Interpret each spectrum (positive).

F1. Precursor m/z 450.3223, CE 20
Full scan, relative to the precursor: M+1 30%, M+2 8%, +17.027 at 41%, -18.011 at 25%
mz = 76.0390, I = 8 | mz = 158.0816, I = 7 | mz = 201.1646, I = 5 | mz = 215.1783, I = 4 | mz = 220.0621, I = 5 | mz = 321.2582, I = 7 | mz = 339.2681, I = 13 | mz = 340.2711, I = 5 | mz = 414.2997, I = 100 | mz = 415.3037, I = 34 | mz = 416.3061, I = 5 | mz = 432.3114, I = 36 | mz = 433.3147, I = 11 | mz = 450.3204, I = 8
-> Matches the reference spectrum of Glycoursodeoxycholic acid. Formula C26H43NO5, ion [M+H]+, structure CC(CCC(=O)NCC(=O)O)C1CCC2C3C(O)CC4CC(O)CCC4(C)C3CCC12C. Alternative with the same formula: Glycohyodeoxycholic acid (CC(CCC(=O)NCC(=O)O)C1CCC2C3CC(O)C4CC(O)CCC4(C)C3CCC12C). Observed at 237 s.
Fragment ions: 450.3204 C26H44NO5+ precursor; 432.3114 C26H42NO4+ loss of H2O; 414.2997 C26H40NO3+ loss of 2 H2O; 339.2681 C24H35O+; 321.2582 C24H33+; 215.1783 C16H23+; 201.1646 C15H21+; 158.0816 C7H12NO3+; 76.0390 C2H6NO2+

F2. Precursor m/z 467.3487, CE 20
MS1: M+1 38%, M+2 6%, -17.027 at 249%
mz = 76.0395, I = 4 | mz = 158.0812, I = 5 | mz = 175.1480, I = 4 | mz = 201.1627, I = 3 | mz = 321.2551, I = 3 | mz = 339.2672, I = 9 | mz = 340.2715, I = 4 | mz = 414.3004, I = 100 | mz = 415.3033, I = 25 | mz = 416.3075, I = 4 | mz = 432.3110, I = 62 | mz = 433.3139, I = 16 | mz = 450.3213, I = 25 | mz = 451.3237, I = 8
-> [M+NH4]+ of C26H43NO5. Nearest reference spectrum Glycoursodeoxycholic acid, CC(CCC(=O)NCC(=O)O)C1CCC2C3C(O)CC4CC(O)CCC4(C)C3CCC12C; the fit is partial, so an isomer is as likely. Observed at 240 s.
Fragment ions: 450.3213 C26H44NO5+ loss of NH3; 432.3110 C26H42NO4+ loss of H2O + NH3; 414.3004 C26H40NO3+ loss of 2 H2O + NH3; 201.1627 C15H21+; 175.1480 C13H19+; 158.0812 C7H12NO3+; 76.0395 C2H6NO2+

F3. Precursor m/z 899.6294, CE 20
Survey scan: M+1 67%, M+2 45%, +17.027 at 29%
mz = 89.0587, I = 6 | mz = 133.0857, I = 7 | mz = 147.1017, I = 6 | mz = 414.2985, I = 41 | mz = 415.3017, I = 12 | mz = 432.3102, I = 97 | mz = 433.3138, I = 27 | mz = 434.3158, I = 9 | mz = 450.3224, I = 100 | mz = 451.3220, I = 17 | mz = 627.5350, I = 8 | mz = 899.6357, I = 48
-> Ion formula probably C52H87N2O10+. Confidence 0.66. Observed at 241 s.
Fragment ions: 899.6357 C52H87N2O10+ precursor; 450.3224 C26H44NO5+; 432.3102 C26H42NO4+; 147.1017 C7H15O3+

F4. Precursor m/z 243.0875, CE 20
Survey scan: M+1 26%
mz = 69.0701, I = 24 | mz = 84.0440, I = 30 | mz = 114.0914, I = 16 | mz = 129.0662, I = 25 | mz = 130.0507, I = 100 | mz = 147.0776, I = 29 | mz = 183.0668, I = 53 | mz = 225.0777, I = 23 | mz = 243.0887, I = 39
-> Ion C12H11N4O2+; neutral C12H10N4O2, RDBE 10; structure open. Observed at 249 s.
Fragment ions: 243.0887 C12H11N4O2+ precursor; 225.0777 C12H9N4O+ loss of H2O; 183.0668 C10H7N4+ loss of C2H4O2; 84.0440 C4H6NO+

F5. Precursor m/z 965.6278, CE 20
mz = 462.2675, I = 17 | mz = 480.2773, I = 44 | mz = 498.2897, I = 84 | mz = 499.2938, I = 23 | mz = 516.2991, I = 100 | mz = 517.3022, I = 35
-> No confident match or formula. Observed at 253 s.

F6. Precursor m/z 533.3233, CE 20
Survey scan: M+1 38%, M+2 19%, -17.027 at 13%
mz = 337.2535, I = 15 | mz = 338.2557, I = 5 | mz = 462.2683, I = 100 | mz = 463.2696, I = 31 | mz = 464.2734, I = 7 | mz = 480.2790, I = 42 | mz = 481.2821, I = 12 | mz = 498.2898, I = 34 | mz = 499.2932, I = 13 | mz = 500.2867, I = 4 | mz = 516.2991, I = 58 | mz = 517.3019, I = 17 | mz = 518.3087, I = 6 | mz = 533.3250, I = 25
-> C26H45NO7S, [M+NH4]+: Taurocholic acid or an isomer (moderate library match). CC(CCC(O)=NCCS(=O)(=O)O)C1CCC2C3C(O)CC4CC(O)CCC4(C)C3CC(O)C12C. Observed at 255 s.
Fragment ions: 533.3250 C26H49N2O7S+ precursor; 516.2991 C26H46NO7S+ loss of NH3; 498.2898 C26H44NO6S+ loss of H2O + NH3; 480.2790 C26H42NO5S+ loss of 2 H2O + NH3; 462.2683 C26H40NO4S+ loss of H9NO3

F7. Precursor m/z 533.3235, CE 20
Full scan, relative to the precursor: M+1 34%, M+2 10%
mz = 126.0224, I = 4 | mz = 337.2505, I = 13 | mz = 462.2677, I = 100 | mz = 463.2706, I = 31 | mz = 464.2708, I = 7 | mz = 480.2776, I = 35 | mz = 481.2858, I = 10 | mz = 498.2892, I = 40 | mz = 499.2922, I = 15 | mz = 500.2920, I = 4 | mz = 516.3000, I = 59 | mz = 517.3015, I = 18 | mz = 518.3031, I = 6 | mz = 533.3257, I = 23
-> Formula C26H45NO7S, ion [M+NH4]+. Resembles Taurocholic acid (CC(CCC(O)=NCCS(=O)(=O)O)C1CCC2C3C(O)CC4CC(O)CCC4(C)C3CC(O)C12C) but not peak for peak; possibly an isomer. Observed at 257 s.
Fragment ions: 533.3257 C26H49N2O7S+ precursor; 516.3000 C26H46NO7S+ loss of NH3; 498.2892 C26H44NO6S+ loss of H2O + NH3; 480.2776 C26H42NO5S+ loss of 2 H2O + NH3; 462.2677 C26H40NO4S+ loss of H9NO3

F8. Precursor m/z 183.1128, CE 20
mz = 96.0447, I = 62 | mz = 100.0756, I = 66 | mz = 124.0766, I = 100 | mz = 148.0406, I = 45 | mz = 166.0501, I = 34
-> The ion is C9H15N2O2+. Confidence 0.99. Observed at 258 s.
Fragment ions: 124.0766 C7H10NO+ loss of C2H5NO; 100.0756 C5H10NO+ loss of C4H5NO; 96.0447 C5H6NO+ loss of C4H9NO
Possible structures for C9H14N2O2 [M+H]+ (probability): CC(=O)NCCCN1CC=CC1=O (in silico) 0.14; none of these 0.86

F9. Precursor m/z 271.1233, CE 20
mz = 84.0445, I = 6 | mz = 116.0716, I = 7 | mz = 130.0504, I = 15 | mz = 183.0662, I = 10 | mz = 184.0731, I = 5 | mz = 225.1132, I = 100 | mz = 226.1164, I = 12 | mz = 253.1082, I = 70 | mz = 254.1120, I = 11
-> No confident match or formula. Observed at 260 s.

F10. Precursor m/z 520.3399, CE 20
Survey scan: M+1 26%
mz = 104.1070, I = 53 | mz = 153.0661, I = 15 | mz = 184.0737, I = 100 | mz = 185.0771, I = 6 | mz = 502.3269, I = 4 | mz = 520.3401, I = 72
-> LPC 18:2, C26H50NO7P, [M+H]+; lysophosphatidylcholine by its class-specific fragments. Observed at 264 s.
Fragment ions: 520.3401 C26H51NO7P+ precursor; 184.0737 C5H15NO4P+; 153.0661 C5H14O3P+; 104.1070 C5H14NO+

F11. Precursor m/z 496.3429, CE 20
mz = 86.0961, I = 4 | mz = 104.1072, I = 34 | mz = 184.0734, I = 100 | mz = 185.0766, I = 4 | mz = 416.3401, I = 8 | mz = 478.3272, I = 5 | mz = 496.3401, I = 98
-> The ion is C24H51NO7P+. Class: Glycerophospholipids. Confidence 0.99. Observed at 264 s.
Fragment ions: 496.3401 C24H51NO7P+ precursor; 478.3272 C24H49NO6P+ loss of H2O; 184.0734 C5H15NO4P+; 104.1072 C5H14NO+

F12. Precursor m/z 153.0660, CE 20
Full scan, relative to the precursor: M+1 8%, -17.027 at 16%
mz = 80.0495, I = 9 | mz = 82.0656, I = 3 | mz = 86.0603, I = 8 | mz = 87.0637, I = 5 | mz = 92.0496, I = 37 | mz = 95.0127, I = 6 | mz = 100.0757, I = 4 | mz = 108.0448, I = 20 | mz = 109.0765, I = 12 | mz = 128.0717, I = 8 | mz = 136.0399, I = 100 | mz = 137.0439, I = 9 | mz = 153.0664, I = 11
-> [M+H]+ of C7H8N2O2; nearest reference Cn1ccc(=O)c(C(N)=O)c1, or a close isomer. Observed at 266 s.
Fragment ions: 153.0664 C7H9N2O2+ precursor; 136.0399 C7H6NO2+ loss of NH3; 108.0448 C6H6NO+ loss of CH3NO; 95.0127 C5H3O2+ loss of C2H6N2; 92.0496 C6H6N+ loss of CH3NO2; 80.0495 C5H6N+ loss of C2H3NO2

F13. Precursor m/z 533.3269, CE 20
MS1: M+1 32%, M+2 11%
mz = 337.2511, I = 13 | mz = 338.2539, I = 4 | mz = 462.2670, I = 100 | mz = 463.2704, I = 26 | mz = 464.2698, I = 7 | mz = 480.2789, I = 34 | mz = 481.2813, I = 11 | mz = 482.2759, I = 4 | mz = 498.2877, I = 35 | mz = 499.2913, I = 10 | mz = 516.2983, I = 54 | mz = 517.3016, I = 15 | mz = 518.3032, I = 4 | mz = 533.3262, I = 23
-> Level 3: C26H45NO7S | [M+NH4]+ | Taurocholic acid or isomer | C(C)(CCC(O)=NCCS(=O)(=O)O)C1CCC2C3C(O)CC4CC(O)CCC4(C)C3CC(O)C12C. Observed at 266 s.
Fragment ions: 533.3262 C26H49N2O7S+ precursor; 516.2983 C26H46NO7S+ loss of NH3; 480.2789 C26H42NO5S+ loss of 2 H2O + NH3; 462.2670 C26H40NO4S+ loss of H9NO3

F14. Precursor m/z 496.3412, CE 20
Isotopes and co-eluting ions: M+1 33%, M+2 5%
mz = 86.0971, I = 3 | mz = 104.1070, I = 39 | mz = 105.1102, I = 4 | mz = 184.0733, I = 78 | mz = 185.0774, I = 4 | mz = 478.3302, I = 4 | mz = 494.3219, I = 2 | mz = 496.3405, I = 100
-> Level 3: LPC 16:0 | C24H50NO7P | [M+H]+. Observed at 267 s.
Fragment ions: 496.3405 C24H51NO7P+ precursor; 478.3302 C24H49NO6P+ loss of H2O; 184.0733 C5H15NO4P+; 104.1070 C5H14NO+; 86.0971 C5H12N+

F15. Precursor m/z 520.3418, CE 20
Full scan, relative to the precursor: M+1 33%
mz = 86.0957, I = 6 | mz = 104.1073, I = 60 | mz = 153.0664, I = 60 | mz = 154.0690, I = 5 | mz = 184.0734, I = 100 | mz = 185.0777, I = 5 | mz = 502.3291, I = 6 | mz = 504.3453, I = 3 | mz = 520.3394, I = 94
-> lysophosphatidylcholine; LPC 18:2; C26H50NO7P; [M+H]+. Observed at 267 s.
Fragment ions: 520.3394 C26H51NO7P+ precursor; 502.3291 C26H49NO6P+ loss of H2O; 184.0734 C5H15NO4P+; 153.0664 C5H14O3P+; 104.1073 C5H14NO+; 86.0957 C5H12N+

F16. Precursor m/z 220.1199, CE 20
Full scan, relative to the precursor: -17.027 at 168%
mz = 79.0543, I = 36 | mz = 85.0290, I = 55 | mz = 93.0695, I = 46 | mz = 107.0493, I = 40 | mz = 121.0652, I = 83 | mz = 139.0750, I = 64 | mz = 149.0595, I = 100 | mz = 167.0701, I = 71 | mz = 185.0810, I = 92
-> Ion C9H18NO5+, likely [M+NH4]+ of C9H14O5; structure open. Confidence 0.99. Observed at 274 s.
Fragment ions: 185.0810 C9H13O4+ loss of H2O + NH3; 167.0701 C9H11O3+ loss of 2 H2O + NH3; 149.0595 C9H9O2+ loss of H9NO3; 139.0750 C8H11O2+ loss of CH7NO3; 121.0652 C8H9O+ loss of CH9NO4; 107.0493 C7H7O+; 93.0695 C7H9+; 85.0290 C4H5O2+; 79.0543 C6H7+

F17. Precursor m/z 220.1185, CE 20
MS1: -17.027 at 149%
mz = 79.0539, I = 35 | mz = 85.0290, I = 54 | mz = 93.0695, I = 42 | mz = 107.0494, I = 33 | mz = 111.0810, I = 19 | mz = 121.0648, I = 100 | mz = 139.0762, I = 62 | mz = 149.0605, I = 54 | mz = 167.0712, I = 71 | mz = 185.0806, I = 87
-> Ion C9H18NO5+, likely [M+NH4]+ of C9H14O5; structure open. Confidence 0.99. Observed at 276 s.
Fragment ions: 185.0806 C9H13O4+ loss of H2O + NH3; 167.0712 C9H11O3+ loss of 2 H2O + NH3; 149.0605 C9H9O2+ loss of H9NO3; 139.0762 C8H11O2+ loss of CH7NO3; 121.0648 C8H9O+ loss of CH9NO4; 111.0810 C7H11O+; 107.0494 C7H7O+; 93.0695 C7H9+; 85.0290 C4H5O2+; 79.0539 C6H7+

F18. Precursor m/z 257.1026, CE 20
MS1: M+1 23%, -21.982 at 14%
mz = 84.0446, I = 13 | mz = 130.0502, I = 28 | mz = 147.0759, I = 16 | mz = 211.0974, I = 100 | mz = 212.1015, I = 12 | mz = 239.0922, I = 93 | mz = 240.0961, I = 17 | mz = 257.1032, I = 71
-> Ion C13H13N4O2+, likely [M+H]+ of C13H12N4O2; structure open. Confidence 0.94. Observed at 276 s.
Fragment ions: 257.1032 C13H13N4O2+ precursor; 239.0922 C13H11N4O+ loss of H2O; 211.0974 C12H11N4+ loss of CH2O2; 84.0446 C4H6NO+

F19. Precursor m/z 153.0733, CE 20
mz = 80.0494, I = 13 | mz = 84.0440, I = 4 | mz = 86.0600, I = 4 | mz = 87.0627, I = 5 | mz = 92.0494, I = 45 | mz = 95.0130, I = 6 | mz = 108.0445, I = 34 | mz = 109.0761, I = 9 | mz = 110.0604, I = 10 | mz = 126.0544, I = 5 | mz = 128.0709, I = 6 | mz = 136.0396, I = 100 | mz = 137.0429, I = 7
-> No confident match or formula. Observed at 278 s.

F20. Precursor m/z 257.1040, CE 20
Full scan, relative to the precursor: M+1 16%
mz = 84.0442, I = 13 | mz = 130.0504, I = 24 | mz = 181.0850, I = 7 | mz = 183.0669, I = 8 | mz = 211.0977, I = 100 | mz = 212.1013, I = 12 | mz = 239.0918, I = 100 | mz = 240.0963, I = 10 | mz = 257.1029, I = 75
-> Ion C13H13N4O2+, likely [M+H]+ of C13H12N4O2; structure open. Confidence 0.94. Observed at 285 s.
Fragment ions: 257.1029 C13H13N4O2+ precursor; 239.0918 C13H11N4O+ loss of H2O; 211.0977 C12H11N4+ loss of CH2O2; 183.0669 C10H7N4+ loss of C3H6O2; 84.0442 C4H6NO+

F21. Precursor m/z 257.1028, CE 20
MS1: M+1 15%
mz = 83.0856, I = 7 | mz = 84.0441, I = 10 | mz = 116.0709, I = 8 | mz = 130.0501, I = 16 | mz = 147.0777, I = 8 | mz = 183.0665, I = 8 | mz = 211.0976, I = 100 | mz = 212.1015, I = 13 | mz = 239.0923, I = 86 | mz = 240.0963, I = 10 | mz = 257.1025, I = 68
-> Ion C13H13N4O2+, likely [M+H]+ of C13H12N4O2; structure open. Confidence 0.94. Observed at 287 s.
Fragment ions: 257.1025 C13H13N4O2+ precursor; 239.0923 C13H11N4O+ loss of H2O; 211.0976 C12H11N4+ loss of CH2O2; 183.0665 C10H7N4+ loss of C3H6O2; 84.0441 C4H6NO+

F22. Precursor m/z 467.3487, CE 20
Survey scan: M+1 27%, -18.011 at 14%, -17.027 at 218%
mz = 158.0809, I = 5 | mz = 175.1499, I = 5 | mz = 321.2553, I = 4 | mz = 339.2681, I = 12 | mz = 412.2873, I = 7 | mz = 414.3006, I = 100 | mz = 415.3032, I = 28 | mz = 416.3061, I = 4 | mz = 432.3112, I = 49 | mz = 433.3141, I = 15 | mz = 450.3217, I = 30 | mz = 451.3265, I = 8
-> Tentative: Glycoursodeoxycholic acid (C26H43NO5, [M+NH4]+), CC(CCC(=O)NCC(=O)O)C1CCC2C3C(O)CC4CC(O)CCC4(C)C3CCC12C, or a close isomer. Observed at 294 s.
Fragment ions: 450.3217 C26H44NO5+ loss of NH3; 432.3112 C26H42NO4+ loss of H2O + NH3; 414.3006 C26H40NO3+ loss of 2 H2O + NH3; 175.1499 C13H19+; 158.0809 C7H12NO3+

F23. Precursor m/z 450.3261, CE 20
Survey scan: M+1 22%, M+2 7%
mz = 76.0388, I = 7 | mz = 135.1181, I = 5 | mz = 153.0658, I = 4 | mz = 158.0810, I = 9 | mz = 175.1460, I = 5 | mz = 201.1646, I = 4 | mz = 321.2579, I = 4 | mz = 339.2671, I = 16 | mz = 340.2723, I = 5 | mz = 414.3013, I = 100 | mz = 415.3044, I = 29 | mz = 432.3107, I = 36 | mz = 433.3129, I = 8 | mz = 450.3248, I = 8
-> Glycoursodeoxycholic acid, CC(CCC(=O)NCC(=O)O)C1CCC2C3C(O)CC4CC(O)CCC4(C)C3CCC12C or a close isomer (C26H43NO5, [M+H]+). Confidence 1.00. Observed at 295 s.
Fragment ions: 450.3248 C26H44NO5+ precursor; 432.3107 C26H42NO4+ loss of H2O; 414.3013 C26H40NO3+ loss of 2 H2O; 339.2671 C24H35O+; 321.2579 C24H33+; 201.1646 C15H21+; 158.0810 C7H12NO3+; 135.1181 C10H15+; 76.0388 C2H6NO2+

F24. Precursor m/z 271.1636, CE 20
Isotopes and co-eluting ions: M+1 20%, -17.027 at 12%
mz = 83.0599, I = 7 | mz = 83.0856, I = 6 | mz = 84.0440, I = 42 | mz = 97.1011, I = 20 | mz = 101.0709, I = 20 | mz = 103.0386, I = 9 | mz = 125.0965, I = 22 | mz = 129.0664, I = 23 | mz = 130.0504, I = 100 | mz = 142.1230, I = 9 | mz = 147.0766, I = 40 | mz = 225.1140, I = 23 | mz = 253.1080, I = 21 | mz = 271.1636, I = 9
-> Ion C13H23N2O4+, likely [M+H]+ of C13H22N2O4; structure open. Confidence 0.90. Observed at 295 s.
Fragment ions: 271.1636 C13H23N2O4+ precursor; 225.1140 C12H17O4+ loss of CH6N2; 147.0766 C5H11N2O3+; 142.1230 C8H16NO+; 130.0504 C5H8NO3+; 129.0664 C5H9N2O2+; 125.0965 C8H13O+; 103.0386 C4H7O3+; 101.0709 C4H9N2O+; 97.1011 C7H13+; 84.0440 C4H6NO+; 83.0856 C6H11+; 83.0599 C4H7N2+

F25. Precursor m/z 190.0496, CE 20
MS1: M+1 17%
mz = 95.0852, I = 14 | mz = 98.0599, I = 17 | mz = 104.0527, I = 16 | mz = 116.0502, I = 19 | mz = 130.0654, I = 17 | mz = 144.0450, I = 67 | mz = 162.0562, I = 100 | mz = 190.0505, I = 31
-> The ion is C10H8NO3+. Confidence 1.00. Observed at 295 s.
Fragment ions: 190.0505 C10H8NO3+ precursor; 162.0562 C9H8NO2+ loss of CO; 144.0450 C9H6NO+ loss of CH2O2; 116.0502 C8H6N+ loss of C2H2O3

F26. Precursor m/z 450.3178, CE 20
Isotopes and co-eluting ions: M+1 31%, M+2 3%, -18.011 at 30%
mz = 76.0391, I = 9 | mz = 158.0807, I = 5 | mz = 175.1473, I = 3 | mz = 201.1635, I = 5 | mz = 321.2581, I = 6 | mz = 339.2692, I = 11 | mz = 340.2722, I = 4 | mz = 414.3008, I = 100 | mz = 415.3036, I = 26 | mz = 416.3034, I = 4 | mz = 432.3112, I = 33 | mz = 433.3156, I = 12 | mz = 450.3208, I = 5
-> [M+H]+ of Glycoursodeoxycholic acid (C26H43NO5); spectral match. CC(CCC(=O)NCC(=O)O)C1CCC2C3C(O)CC4CC(O)CCC4(C)C3CCC12C Could also be Glycohyodeoxycholic acid (CC(CCC(=O)NCC(=O)O)C1CCC2C3CC(O)C4CC(O)CCC4(C)C3CCC12C). Observed at 299 s.
Fragment ions: 450.3208 C26H44NO5+ precursor; 432.3112 C26H42NO4+ loss of H2O; 414.3008 C26H40NO3+ loss of 2 H2O; 339.2692 C24H35O+; 321.2581 C24H33+; 201.1635 C15H21+; 158.0807 C7H12NO3+; 76.0391 C2H6NO2+

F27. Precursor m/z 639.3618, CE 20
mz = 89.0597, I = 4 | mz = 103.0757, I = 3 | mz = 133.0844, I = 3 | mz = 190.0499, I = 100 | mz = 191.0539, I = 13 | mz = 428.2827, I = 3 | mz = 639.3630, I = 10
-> No annotation. Observed at 305 s.

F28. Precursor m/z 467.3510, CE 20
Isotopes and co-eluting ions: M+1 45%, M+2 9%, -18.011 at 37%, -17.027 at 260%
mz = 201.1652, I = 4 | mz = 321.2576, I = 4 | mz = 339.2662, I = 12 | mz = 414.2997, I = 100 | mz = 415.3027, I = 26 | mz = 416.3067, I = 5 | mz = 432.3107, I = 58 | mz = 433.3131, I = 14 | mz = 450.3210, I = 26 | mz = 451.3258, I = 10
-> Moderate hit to Glycoursodeoxycholic acid, CC(CCC(=O)NCC(=O)O)C1CCC2C3C(O)CC4CC(O)CCC4(C)C3CCC12C; C26H43NO5 as [M+NH4]+. The formula is firmer than the structure. Observed at 306 s.
Fragment ions: 450.3210 C26H44NO5+ loss of NH3; 432.3107 C26H42NO4+ loss of H2O + NH3; 414.2997 C26H40NO3+ loss of 2 H2O + NH3; 201.1652 C15H21+

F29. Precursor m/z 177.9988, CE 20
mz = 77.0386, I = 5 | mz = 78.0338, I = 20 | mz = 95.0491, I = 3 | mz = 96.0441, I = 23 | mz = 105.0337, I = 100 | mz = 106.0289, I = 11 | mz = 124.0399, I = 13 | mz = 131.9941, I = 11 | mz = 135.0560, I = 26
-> No annotation. Observed at 306 s.

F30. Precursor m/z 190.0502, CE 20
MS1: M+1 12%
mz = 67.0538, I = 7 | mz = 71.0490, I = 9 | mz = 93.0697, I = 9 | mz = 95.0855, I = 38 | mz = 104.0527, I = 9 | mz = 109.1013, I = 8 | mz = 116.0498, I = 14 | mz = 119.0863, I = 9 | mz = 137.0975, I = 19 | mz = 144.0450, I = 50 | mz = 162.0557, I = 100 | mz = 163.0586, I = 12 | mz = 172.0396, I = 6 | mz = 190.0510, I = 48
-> Ion C10H8NO3+, likely [M+H]+ of C10H7NO3; structure open. Confidence 0.90. Observed at 307 s.
Fragment ions: 190.0510 C10H8NO3+ precursor; 172.0396 C10H6NO2+ loss of H2O; 162.0557 C9H8NO2+ loss of CO; 144.0450 C9H6NO+ loss of CH2O2; 116.0498 C8H6N+ loss of C2H2O3
Possible structures for C10H7NO3 [M+H]+ (probability): Kynurenic acid, O=C(O)c1cc(=O)c2ccccc2[nH]1 0.28; 8-hydroxy-2-quinolinecarboxylic acid, O=C(O)c1ccc2cccc(O)c2n1 0.12; 8-oxo-7H-quinoline-2-carboxylic acid, O=C(O)c1ccc2c(n1)C(=O)CC=C2 0.03; none of these 0.57

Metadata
Organism: Homo sapiens
MS platform: Bruker Impact II QqTOF
This injection: clinical group: decompensated NAFLD-related cirrhosis; material: serum; method: HILIC; SeQuant ZIC-pHILIC Column; Bruker Impact II QqTOF; chromatography: HILIC; SeQuant ZIC-pHILIC Column
Data set: Cirrhosis-related metabolomics study
